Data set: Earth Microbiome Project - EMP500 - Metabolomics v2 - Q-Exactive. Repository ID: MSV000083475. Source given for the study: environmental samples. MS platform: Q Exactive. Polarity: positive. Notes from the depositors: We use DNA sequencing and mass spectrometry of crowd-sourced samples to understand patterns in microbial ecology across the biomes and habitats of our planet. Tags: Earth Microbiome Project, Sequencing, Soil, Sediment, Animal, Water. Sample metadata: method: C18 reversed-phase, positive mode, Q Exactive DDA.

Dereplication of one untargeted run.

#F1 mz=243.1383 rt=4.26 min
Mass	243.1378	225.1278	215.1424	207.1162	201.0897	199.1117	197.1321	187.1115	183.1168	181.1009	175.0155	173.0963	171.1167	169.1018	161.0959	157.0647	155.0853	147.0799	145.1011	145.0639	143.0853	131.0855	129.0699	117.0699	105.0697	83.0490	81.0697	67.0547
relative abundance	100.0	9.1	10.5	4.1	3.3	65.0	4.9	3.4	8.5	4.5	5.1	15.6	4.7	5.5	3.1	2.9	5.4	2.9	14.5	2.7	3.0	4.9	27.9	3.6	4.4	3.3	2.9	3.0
ion	C16H19O2+ precursor	C16H17O+ (H2O lost)	C15H19O+ (CO lost)	C16H15+ (2 H2O lost)	-	C14H15O+ (C2H4O lost)	C15H17+ (CH2O2 lost)	C13H15O+ (C3H4O lost)	C14H15+ (C2H4O2 lost)	C14H13+ (C2H6O2 lost)	-	C12H13O+ (C4H6O lost)	C13H15+ (C3H4O2 lost)	C13H13+ (C3H6O2 lost)	C11H13O+ (C5H6O lost)	C11H9O+ (C5H10O lost)	C12H11+ (C4H8O2 lost)	C10H11O+ (C6H8O lost)	C11H13+ (C5H6O2 lost)	C10H9O+ (C6H10O lost)	C11H11+	C10H11+	C10H9+	C9H9+	C8H9+	C5H7O+	C6H9+	C5H7+
Interpretation: Composition C16H19O2+; not identified further. (p = 1.00)

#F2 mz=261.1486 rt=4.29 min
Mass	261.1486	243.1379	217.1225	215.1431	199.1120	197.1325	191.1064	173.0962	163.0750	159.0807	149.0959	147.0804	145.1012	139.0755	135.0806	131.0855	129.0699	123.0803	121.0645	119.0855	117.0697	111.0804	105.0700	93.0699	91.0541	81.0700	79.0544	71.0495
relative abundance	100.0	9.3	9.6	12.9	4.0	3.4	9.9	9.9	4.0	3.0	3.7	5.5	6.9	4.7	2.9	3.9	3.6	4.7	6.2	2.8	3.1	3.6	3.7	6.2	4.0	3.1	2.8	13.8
ion	C16H21O3+ precursor	C16H19O2+ (H2O lost)	-	C15H19O+ (CH2O2 lost)	-	C15H17+ (CH2O2 + H2O lost)	C12H15O2+ (C4H6O lost)	C12H13O+ (C4H8O2 lost)	C10H11O2+ (C6H10O lost)	C11H11O+	C10H13O+	C10H11O+	C11H13+	-	C9H11O+	C10H11+	C10H9+	C8H11O+	C8H9O+	C9H11+	C9H9+	-	C8H9+	C7H9+	C7H7+	C6H9+	C6H7+	C4H7O+
Interpretation: Level 3: related to the [M+H-2H2O]+ ion of Dihydroartemisinin, CC1CCC2C(C)C(O)OC3OC4(C)CCC1C32OO4, with +C (+12.0000 Da). 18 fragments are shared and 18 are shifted. Ion formula C16H21O3+. The scaffold is a hypothesis.

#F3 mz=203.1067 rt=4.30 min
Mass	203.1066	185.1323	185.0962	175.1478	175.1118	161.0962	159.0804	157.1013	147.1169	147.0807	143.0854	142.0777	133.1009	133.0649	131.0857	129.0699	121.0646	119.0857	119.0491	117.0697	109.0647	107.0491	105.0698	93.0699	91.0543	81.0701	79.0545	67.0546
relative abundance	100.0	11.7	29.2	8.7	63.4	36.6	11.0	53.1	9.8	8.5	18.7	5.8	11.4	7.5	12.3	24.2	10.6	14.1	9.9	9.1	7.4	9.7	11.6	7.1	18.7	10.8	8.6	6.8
ion	C13H15O2+ precursor	-	C13H13O+ (H2O lost)	-	C12H15O+ (CO lost)	C11H13O+ (C2H2O lost)	C11H11O+ (C2H4O lost)	C12H13+ (CH2O2 lost)	C11H15+ (C2O2 lost)	C10H11O+ (C3H4O lost)	C11H11+ (C2H4O2 lost)	-	C10H13+ (C3H2O2 lost)	C9H9O+ (C4H6O lost)	C10H11+ (C3H4O2 lost)	C10H9+ (C3H6O2 lost)	C8H9O+ (C5H6O lost)	C9H11+ (C4H4O2 lost)	C8H7O+ (C5H8O lost)	C9H9+ (C4H6O2 lost)	C7H9O+ (C6H6O lost)	C7H7O+ (C6H8O lost)	C8H9+ (C5H6O2 lost)	C7H9+	C7H7+	C6H9+	C6H7+	C5H7+
Interpretation: Composition C13H15O2+; not identified further. (p = 1.00)

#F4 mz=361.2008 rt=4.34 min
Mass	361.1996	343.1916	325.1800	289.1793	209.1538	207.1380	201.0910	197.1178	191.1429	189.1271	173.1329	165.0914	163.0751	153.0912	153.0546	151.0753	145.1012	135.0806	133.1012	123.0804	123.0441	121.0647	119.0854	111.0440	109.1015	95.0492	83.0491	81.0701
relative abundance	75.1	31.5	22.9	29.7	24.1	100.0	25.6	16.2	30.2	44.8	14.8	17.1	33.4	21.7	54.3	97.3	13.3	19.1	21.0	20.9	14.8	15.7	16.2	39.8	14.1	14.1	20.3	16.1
ion	C21H29O5+ precursor	C21H27O4+ (H2O lost)	C21H25O3+ (2 H2O lost)	C18H25O3+ (C3H4O2 lost)	C13H21O2+	C13H19O2+	C13H13O2+	C11H17O3+	C13H19O+	C13H17O+	C13H17+	C10H13O2+	C10H11O2+	C9H13O2+	C8H9O3+	C9H11O2+	C11H13+	C9H11O+	C10H13+	C8H11O+	C7H7O2+	C8H9O+	C9H11+	C6H7O2+	C8H13+	C6H7O+	C5H7O+	C6H9+
Interpretation: Composition C21H29O5+; not identified further. (p = 1.00)

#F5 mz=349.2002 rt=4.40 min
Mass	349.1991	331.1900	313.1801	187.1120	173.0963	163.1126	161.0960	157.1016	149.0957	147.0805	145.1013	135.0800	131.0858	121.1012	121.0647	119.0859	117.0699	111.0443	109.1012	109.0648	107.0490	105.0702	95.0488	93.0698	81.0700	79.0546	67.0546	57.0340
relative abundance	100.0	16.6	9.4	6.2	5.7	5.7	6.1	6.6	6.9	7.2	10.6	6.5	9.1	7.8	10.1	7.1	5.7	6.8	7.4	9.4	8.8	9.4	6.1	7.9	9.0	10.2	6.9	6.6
ion	C20H29O5+ precursor	C20H27O4+ (H2O lost)	C20H25O3+ (2 H2O lost)	C13H15O+	C12H13O+	C11H15O+	C11H13O+	C12H13+	C10H13O+	C10H11O+	C11H13+	C9H11O+	C10H11+	-	C8H9O+	C9H11+	C9H9+	C6H7O2+	C8H13+	C7H9O+	C7H7O+	C8H9+	C6H7O+	C7H9+	C6H9+	C6H7+	C5H7+	C3H5O+
Interpretation: Ion formula probably C20H29O5+. (p = 0.67)

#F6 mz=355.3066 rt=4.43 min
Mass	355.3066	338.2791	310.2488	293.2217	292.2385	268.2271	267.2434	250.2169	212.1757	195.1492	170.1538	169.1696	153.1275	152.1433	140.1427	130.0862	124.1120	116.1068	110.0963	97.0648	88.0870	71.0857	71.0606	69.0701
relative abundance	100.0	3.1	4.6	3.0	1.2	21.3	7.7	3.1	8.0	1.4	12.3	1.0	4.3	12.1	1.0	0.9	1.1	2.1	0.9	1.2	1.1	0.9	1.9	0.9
ion	C19H39N4O2+ precursor	-	C17H32N3O2+ (C2H7N lost)	-	C17H30N3O+ (C2H9NO lost)	C16H30NO2+ (C3H9N3 lost)	C16H31N2O+ (C3H8N2O lost)	C16H28NO+	C11H22N3O+	C11H19N2O+	C10H20NO+	C10H21N2+	C10H17O+	C10H18N+	C9H18N+	C6H12NO2+	C8H14N+	C6H14NO+	C7H12N+	C6H9O+	C3H10N3+	C5H11+	C3H7N2+	C5H9+
Interpretation: Best formula C19H38N4O2 as [M+H]+; not identified further.

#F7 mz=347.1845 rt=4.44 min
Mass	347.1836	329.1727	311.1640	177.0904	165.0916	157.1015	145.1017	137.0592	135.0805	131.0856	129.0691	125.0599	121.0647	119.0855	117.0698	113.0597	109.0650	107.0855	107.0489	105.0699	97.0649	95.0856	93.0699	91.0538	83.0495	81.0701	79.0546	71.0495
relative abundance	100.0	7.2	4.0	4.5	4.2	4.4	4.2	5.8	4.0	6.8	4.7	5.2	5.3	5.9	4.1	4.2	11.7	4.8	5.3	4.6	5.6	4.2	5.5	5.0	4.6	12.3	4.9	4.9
ion	C20H27O5+ precursor	-	C20H23O3+ (2 H2O lost)	C11H13O2+	C10H13O2+	C12H13+	C11H13+	C8H9O2+	C9H11O+	C10H11+	C10H9+	C7H9O2+	C8H9O+	C9H11+	C9H9+	C6H9O2+	C7H9O+	C8H11+	C7H7O+	C8H9+	C6H9O+	C7H11+	C7H9+	C7H7+	C5H7O+	C6H9+	C6H7+	C4H7O+
Interpretation: Composition C20H27O5+; not identified further. (p = 0.99)

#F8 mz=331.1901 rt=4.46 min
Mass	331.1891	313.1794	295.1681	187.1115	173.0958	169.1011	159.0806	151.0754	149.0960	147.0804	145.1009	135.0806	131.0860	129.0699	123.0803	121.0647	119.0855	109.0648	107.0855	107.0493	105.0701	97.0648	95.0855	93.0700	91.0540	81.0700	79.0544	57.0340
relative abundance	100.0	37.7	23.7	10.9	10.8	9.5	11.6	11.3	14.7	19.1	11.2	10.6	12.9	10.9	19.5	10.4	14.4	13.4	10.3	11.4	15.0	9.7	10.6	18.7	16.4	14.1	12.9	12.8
ion	C20H27O4+ precursor	C20H25O3+ (H2O lost)	-	C13H15O+	C12H13O+	C13H13+	C11H11O+	C9H11O2+	C10H13O+	C10H11O+	C11H13+	C9H11O+	C10H11+	C10H9+	C8H11O+	C8H9O+	C9H11+	C7H9O+	C8H11+	C7H7O+	C8H9+	C6H9O+	C7H11+	C7H9+	C7H7+	C6H9+	C6H7+	C3H5O+
Interpretation: Composition C20H27O4+; not identified further. (p = 1.00) Co-elutes with F5, which gives this ion as a fragment: possibly formed in the source.

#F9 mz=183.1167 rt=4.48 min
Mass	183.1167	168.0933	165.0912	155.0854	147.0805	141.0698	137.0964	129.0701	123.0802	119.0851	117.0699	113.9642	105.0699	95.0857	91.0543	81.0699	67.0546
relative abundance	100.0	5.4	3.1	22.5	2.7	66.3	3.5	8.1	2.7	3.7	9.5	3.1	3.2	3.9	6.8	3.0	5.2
ion	C14H15+ precursor	-	-	C12H11+ (C2H4 lost)	-	C11H9+ (C3H6 lost)	-	C10H9+ (C4H6 lost)	-	C9H11+ (C5H4 lost)	C9H9+ (C5H6 lost)	-	C8H9+ (C6H6 lost)	C7H11+ (C7H4 lost)	C7H7+ (C7H8 lost)	C6H9+	C5H7+
Interpretation: Composition C14H15+; not identified further. (p = 1.00)

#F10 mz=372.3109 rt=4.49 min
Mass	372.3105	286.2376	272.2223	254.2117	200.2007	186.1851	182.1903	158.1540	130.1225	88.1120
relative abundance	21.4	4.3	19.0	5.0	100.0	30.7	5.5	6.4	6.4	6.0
ion	C21H42NO4+ precursor	C16H32NO3+ (C5H10O lost)	C15H30NO3+	C15H28NO2+	C12H26NO+	C11H24NO+	C12H24N+	C9H20NO+	C7H16NO+	C5H14N+
Interpretation: Ion formula probably C21H42NO4+. (p = 0.76)

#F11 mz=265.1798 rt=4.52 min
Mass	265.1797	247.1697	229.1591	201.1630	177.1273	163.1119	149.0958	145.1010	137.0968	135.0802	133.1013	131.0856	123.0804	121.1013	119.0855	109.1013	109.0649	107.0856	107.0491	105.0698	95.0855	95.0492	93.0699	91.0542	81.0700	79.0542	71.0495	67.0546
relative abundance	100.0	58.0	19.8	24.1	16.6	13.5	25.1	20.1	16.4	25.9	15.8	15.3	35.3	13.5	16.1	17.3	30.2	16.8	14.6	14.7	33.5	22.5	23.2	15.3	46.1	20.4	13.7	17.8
ion	C16H25O3+ precursor	C16H23O2+ (H2O lost)	C16H21O+ (2 H2O lost)	C15H21+ (CH2O2 + H2O lost)	C12H17O+ (C4H8O2 lost)	C11H15O+	C10H13O+	C11H13+	C9H13O+	C9H11O+	C10H13+	C10H11+	C8H11O+	-	C9H11+	C8H13+	C7H9O+	C8H11+	C7H7O+	C8H9+	C7H11+	C6H7O+	C7H9+	C7H7+	C6H9+	C6H7+	C4H7O+	C5H7+
Interpretation: Composition C16H25O3+; not identified further. (p = 1.00)

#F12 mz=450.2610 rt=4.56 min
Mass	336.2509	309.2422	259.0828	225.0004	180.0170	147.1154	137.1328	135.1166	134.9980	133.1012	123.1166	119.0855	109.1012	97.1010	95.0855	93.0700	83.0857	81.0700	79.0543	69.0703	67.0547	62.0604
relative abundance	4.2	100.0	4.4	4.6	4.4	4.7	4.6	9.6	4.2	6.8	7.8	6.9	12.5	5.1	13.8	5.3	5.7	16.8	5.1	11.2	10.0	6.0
ion	-	C19H33O3+	-	-	-	-	C10H17+	C10H15+	-	C10H13+	C9H15+	C9H11+	C8H13+	C7H13+	C7H11+	C7H9+	C6H11+	C6H9+	C6H7+	C5H9+	C5H7+	C2H8NO+
Interpretation: lysophosphatidylethanolamine; LPE 16:2; C21H40NO7P; [M+H]+. Double-bond position and branching are not determined.

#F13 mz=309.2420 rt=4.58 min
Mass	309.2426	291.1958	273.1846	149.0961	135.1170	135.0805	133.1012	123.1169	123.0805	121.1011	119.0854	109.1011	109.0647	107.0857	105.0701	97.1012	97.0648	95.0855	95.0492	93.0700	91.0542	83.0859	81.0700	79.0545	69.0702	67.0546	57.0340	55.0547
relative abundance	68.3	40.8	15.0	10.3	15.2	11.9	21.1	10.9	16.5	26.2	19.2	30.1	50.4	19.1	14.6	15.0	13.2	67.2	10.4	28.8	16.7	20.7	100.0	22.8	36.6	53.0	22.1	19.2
ion	C19H33O3+ precursor	-	-	C10H13O+	C10H15+	C9H11O+	C10H13+	C9H15+	C8H11O+	-	C9H11+	C8H13+	C7H9O+	C8H11+	C8H9+	C7H13+	C6H9O+	C7H11+	C6H7O+	C7H9+	C7H7+	C6H11+	C6H9+	C6H7+	C5H9+	C5H7+	C3H5O+	C4H7+
Interpretation: Composition C19H33O3+; not identified further. May be an in-source fragment. (p = 1.00) Possibly an in-source product of F12.

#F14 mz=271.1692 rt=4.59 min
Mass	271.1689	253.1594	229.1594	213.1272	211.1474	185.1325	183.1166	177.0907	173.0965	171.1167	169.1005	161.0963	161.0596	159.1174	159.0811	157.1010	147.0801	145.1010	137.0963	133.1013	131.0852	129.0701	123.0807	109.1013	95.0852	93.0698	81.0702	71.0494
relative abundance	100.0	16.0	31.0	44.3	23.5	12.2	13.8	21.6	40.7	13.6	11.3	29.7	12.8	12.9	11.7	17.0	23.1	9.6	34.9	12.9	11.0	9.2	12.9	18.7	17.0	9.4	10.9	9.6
ion	C18H23O2+ precursor	C18H21O+ (H2O lost)	C16H21O+ (C2H2O lost)	C15H17O+ (C3H6O lost)	C16H19+ (C2H4O2 lost)	C14H17+ (C4H6O2 lost)	C14H15+ (C4H8O2 lost)	C11H13O2+ (C7H10 lost)	C12H13O+ (C6H10O lost)	C13H15+	C13H13+	C11H13O+	C10H9O2+	C12H15+	C11H11O+	C12H13+	C10H11O+	C11H13+	C9H13O+	C10H13+	C10H11+	C10H9+	C8H11O+	C8H13+	C7H11+	C7H9+	C6H9+	C4H7O+
Interpretation: Composition C18H23O2+; not identified further. (p = 1.00)

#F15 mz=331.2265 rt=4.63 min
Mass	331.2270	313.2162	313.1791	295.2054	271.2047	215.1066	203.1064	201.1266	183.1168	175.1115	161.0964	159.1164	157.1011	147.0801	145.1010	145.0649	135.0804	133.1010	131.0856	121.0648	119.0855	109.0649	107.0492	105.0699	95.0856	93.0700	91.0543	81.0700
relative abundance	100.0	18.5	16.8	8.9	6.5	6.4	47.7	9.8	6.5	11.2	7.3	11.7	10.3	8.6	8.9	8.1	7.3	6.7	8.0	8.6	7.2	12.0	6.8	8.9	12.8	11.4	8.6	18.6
ion	C21H31O3+ precursor	C21H29O2+ (H2O lost)	-	C21H27O+ (2 H2O lost)	-	C14H15O2+	C13H15O2+	C14H17O+	C14H15+	C12H15O+	C11H13O+	C12H15+	C12H13+	C10H11O+	C11H13+	C10H9O+	C9H11O+	C10H13+	C10H11+	C8H9O+	C9H11+	C7H9O+	C7H7O+	C8H9+	C7H11+	C7H9+	C7H7+	C6H9+
Interpretation: Composition C21H31O3+; not identified further. (p = 0.99)

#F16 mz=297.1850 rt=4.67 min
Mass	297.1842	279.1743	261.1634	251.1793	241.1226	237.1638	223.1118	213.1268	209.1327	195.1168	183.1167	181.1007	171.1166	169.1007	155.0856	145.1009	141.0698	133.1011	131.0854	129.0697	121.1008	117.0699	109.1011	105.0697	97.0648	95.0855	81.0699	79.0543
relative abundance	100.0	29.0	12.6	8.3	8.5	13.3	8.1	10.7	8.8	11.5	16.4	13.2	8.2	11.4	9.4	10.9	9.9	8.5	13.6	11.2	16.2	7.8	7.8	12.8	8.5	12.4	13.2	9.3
ion	C20H25O2+ precursor	C20H23O+ (H2O lost)	C20H21+ (2 H2O lost)	C19H23+ (CH2O2 lost)	C16H17O2+ (C4H8 lost)	C18H21+ (C2H4O2 lost)	C16H15O+ (C4H10O lost)	C15H17O+ (C5H8O lost)	C16H17+ (C4H8O2 lost)	C15H15+	C14H15+	C14H13+	C13H15+	C13H13+	C12H11+	C11H13+	C11H9+	C10H13+	C10H11+	C10H9+	-	C9H9+	C8H13+	C8H9+	C6H9O+	C7H11+	C6H9+	C6H7+
Interpretation: Composition C20H25O2+; not identified further. (p = 1.00)

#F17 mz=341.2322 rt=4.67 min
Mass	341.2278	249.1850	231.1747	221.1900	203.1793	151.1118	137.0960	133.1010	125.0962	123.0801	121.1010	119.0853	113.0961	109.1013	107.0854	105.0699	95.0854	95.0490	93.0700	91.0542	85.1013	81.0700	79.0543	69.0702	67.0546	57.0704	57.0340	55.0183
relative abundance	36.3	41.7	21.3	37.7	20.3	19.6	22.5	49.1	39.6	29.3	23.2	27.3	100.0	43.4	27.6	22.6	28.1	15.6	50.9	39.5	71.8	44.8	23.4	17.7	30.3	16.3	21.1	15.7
ion	-	C16H25O2+ (C3H8O3 lost)	C16H23O+	C15H25O+	C15H23+	C10H15O+	C9H13O+	C10H13+	C8H13O+	C8H11O+	-	C9H11+	C7H13O+	C8H13+	C8H11+	C8H9+	C7H11+	C6H7O+	C7H9+	C7H7+	C6H13+	C6H9+	C6H7+	C5H9+	C5H7+	C4H9+	C3H5O+	C3H3O+
Interpretation: Composition C19H33O5+; not identified further. (p = 0.96)

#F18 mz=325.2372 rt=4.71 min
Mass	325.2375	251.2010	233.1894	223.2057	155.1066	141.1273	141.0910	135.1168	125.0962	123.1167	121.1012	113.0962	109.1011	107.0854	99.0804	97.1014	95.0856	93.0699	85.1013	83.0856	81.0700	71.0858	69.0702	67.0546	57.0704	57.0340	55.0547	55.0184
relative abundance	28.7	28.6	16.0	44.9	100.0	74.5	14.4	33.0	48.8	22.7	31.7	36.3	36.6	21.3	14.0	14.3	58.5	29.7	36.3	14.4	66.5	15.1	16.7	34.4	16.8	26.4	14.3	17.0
ion	C19H33O4+ precursor	C16H27O2+ (C3H6O2 lost)	C16H25O+ (C3H8O3 lost)	C15H27O+	C9H15O2+	C9H17O+	C8H13O2+	C10H15+	C8H13O+	C9H15+	-	C7H13O+	C8H13+	C8H11+	C6H11O+	C7H13+	C7H11+	C7H9+	C6H13+	C6H11+	C6H9+	C5H11+	C5H9+	C5H7+	C4H9+	C3H5O+	C4H7+	C3H3O+
Interpretation: Composition C19H33O4+; not identified further. (p = 0.99)

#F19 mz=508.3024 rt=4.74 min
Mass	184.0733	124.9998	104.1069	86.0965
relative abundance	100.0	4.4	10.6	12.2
ion	C5H15NO4P+	C2H6O4P+	C5H14NO+	C5H12N+
Interpretation: Composition C24H47NO8P+; not identified further. Class: Glycerophospholipids. (p = 0.94)

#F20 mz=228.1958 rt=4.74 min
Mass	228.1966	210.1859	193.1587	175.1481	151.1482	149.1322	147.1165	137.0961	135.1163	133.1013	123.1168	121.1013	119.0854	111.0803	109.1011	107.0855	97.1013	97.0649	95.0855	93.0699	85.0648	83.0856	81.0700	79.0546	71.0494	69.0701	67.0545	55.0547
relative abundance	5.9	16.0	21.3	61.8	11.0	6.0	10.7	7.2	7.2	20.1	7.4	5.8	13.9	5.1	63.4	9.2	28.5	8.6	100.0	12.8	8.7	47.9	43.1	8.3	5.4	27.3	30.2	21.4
ion	C13H26NO2+ precursor	C13H24NO+ (H2O lost)	C13H21O+ (H2O + NH3 lost)	C13H19+ (2 H2O + NH3 lost)	C11H19+ (C2H7NO2 lost)	C11H17+ (C2H9NO2 lost)	C11H15+ (C2H11NO2 lost)	-	C10H15+ (C3H11NO2 lost)	C10H13+ (C3H13NO2 lost)	C9H15+	-	C9H11+	C7H11O+	C8H13+	C8H11+	C7H13+	C6H9O+	C7H11+	C7H9+	C5H9O+	C6H11+	C6H9+	C6H7+	C4H7O+	C5H9+	C5H7+	C4H7+
Interpretation: Composition C13H26NO2+; not identified further. Class: Fatty Acyls. (p = 1.00)

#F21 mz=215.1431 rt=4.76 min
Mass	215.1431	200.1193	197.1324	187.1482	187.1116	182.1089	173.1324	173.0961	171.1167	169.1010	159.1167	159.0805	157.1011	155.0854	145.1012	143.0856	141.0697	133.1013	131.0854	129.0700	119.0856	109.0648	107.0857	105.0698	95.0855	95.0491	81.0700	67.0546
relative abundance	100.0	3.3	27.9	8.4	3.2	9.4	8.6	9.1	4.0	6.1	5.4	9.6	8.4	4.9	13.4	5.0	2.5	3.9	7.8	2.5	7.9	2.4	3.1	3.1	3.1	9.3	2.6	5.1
ion	C15H19O+ precursor	C14H16O+•	C15H17+ (H2O lost)	C14H19+ (CO lost)	C13H15O+ (C2H4 lost)	C14H14+•	C13H17+ (C2H2O lost)	C12H13O+ (C3H6 lost)	C13H15+ (C2H4O lost)	C13H13+ (C2H6O lost)	C12H15+ (C3H4O lost)	C11H11O+ (C4H8 lost)	C12H13+ (C3H6O lost)	C12H11+ (C3H8O lost)	C11H13+ (C4H6O lost)	C11H11+ (C4H8O lost)	C11H9+ (C4H10O lost)	C10H13+ (C5H6O lost)	C10H11+ (C5H8O lost)	C10H9+ (C5H10O lost)	C9H11+ (C6H8O lost)	C7H9O+	C8H11+	C8H9+	C7H11+	C6H7O+	C6H9+	C5H7+
Interpretation: Composition C15H19O+; not identified further. Class: Prenol lipids. (p = 1.00)

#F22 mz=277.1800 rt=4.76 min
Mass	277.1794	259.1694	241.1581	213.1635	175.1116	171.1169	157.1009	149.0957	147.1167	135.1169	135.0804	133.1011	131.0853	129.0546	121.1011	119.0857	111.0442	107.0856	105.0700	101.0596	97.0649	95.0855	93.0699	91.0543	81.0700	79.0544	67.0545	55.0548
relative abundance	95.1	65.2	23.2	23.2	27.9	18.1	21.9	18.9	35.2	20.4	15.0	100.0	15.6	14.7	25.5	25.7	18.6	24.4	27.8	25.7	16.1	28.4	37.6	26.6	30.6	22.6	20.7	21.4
ion	C17H25O3+ precursor	C17H23O2+ (H2O lost)	-	-	C12H15O+	C13H15+	C12H13+	C10H13O+	C11H15+	C10H15+	C9H11O+	C10H13+	C10H11+	-	-	C9H11+	C6H7O2+	C8H11+	C8H9+	-	C6H9O+	C7H11+	C7H9+	C7H7+	C6H9+	C6H7+	C5H7+	C4H7+
Interpretation: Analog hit: FA 18:4;O | [M+H-H2O]+ | delta +1.9793 | +O -CH2. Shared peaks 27, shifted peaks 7. Ion formula C17H25O3+. The link is tentative.
